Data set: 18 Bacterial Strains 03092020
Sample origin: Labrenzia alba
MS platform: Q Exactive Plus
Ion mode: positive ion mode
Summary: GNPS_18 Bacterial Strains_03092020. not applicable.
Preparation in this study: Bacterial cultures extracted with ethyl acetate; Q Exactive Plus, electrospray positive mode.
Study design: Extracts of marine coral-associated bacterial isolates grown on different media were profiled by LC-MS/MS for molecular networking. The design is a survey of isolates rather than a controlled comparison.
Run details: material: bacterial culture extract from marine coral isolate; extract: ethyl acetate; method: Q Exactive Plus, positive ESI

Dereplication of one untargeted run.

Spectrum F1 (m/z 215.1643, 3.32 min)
69.0699  33 "C5H9+ loss of C7H14O3"
81.0699  46 "C6H9+ loss of C6H14O3"
83.0854  30 "C6H11+ loss of C6H12O3"
95.0856  100 "C7H11+ loss of C5H12O3"
109.1012  37 "C8H13+ loss of C4H10O3"
121.1012  20
151.1483  36 "C11H19+ loss of CH2O2 + H2O"
161.1326  20 "C12H17+ loss of 3 H2O"
205.0608  48
215.1634  46 "precursor"
Which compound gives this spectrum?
C12H23O3+; most likely C12H22O3 as [M+H]+. No structure assigned.

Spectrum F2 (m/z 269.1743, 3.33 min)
71.0855  22 "C5H11+ loss of C10H14O4"
81.0698  24 "C6H9+ loss of C9H16O4"
93.0699  25 "C7H9+ loss of C8H16O4"
95.0856  27 "C7H11+ loss of C8H14O4"
107.0855  25 "C8H11+ loss of C7H14O4"
111.0440  28 "C6H7O2+ loss of C9H18O2"
191.1428  53 "C13H19O+ loss of C2H6O3"
205.1586  81 "C14H21O+ loss of CH2O2 + H2O"
233.1538  45 "C15H21O2+ loss of 2 H2O"
251.1640  100 "C15H23O3+ loss of H2O"
Which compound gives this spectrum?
Ion formula C15H25O4+; adduct and structure open.

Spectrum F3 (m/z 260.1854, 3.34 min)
81.0698  10 "C6H9+ loss of C7H17NO4"
147.1169  27 "C11H15+ loss of C2H11NO4"
151.1118  13 "C10H15O+ loss of C3H11NO3"
165.1274  40 "C11H17O+ loss of C2H9NO3"
175.1116  15 "C12H15O+ loss of CH11NO3"
193.1221  100 "C12H17O2+ loss of CH9NO2"
197.1532  14 "C12H21O2+ loss of CH5NO2"
211.1329  13 "C12H19O3+ loss of CH7NO"
225.1486  54 "C13H21O3+ loss of H2O + NH3"
229.1435  20 "C12H21O4+ loss of CH5N"
Annotation?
Ion formula C13H26NO4+; adduct and structure open.

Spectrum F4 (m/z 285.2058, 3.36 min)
57.0701  100 "C4H9+"
67.0543  26 "C5H7+"
81.0698  33 "C6H9+"
88.0215  43
95.0855  45 "C7H11+ loss of C9H18O4"
127.1116  54 "C8H15O+ loss of C8H14O3"
194.1537  29
221.1902  34 "C15H25O+ loss of CH2O2 + H2O"
240.1415  26
249.1845  25 "C16H25O2+ loss of 2 H2O"
Which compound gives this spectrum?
Ion formula C16H29O4+; adduct and structure open.

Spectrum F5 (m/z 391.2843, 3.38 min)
105.0699  11 "C8H9+"
107.0855  9 "C8H11+"
119.0854  10 "C9H11+"
145.1012  10 "C11H13+"
147.1169  10 "C11H15+"
149.0234  60 "C8H5O3+"
159.1170  11 "C12H15+"
213.1638  18 "C16H21+ loss of C8H18O4"
337.2526  9 "C24H33O+ loss of 3 H2O"
355.2633  100 "C24H35O2+ loss of 2 H2O"
Identity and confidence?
C24H39O4+; most likely C24H38O4 as [M+H]+. No structure assigned.
Structure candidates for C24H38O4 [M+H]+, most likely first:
  9% CC(CCC(=O)O)C1CCC2C3CC(=O)C4CC(O)CCC4(C)C3CCC12C
  5% 3beta,7beta-Dihydroxychol-5-en-24-oic Acid, CC(CCC(=O)O)C1CCC2C3C(O)C=C4CC(O)CCC4(C)C3CCC12C
  86% other

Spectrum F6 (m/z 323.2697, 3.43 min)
57.0701  8 "C4H9+"
85.0648  6 "C5H9O+"
95.0605  11 "C5H7N2+"
121.0649  4 "C8H9O+"
163.1116  3 "C11H15O+ loss of C8H20N2O"
221.1521  4
277.2639  4 "C18H33N2+ loss of CH2O2"
305.2118  9
305.2591  42 "C19H33N2O+ loss of H2O"
323.2695  100 "precursor"
Annotation?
Tentative composition C19H35N2O2+.

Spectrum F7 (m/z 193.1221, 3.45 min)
81.0699  27 "C6H9+ loss of C6H8O2"
95.0856  25 "C7H11+ loss of C5H6O2"
105.0699  15 "C8H9+ loss of C4H8O2"
107.0855  10 "C8H11+ loss of C4H6O2"
109.0647  18 "C7H9O+ loss of C5H8O"
119.0855  12 "C9H11+ loss of C3H6O2"
133.1011  12 "C10H13+ loss of C2H4O2"
147.1169  27 "C11H15+ loss of CH2O2"
165.1275  100 "C11H17O+ loss of CO"
193.1222  68 "precursor"
Annotation?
Ion formula C12H17O2+; adduct and structure open.

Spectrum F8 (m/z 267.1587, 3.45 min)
57.0701  26 "C4H9+"
81.0698  14 "C6H9+ loss of C9H14O4"
85.0648  18 "C5H9O+ loss of C10H14O3"
93.0700  12 "C7H9+ loss of C8H14O4"
95.0855  18 "C7H11+ loss of C8H12O4"
137.0597  12 "C8H9O2+ loss of C7H14O2"
179.1064  12 "C11H15O2+ loss of C4H8O2"
205.1223  57 "C13H17O2+ loss of C2H6O2"
249.1482  100 "C15H21O3+ loss of H2O"
267.1580  41 "precursor"
Identity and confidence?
Ion formula C15H23O4+; adduct and structure open.
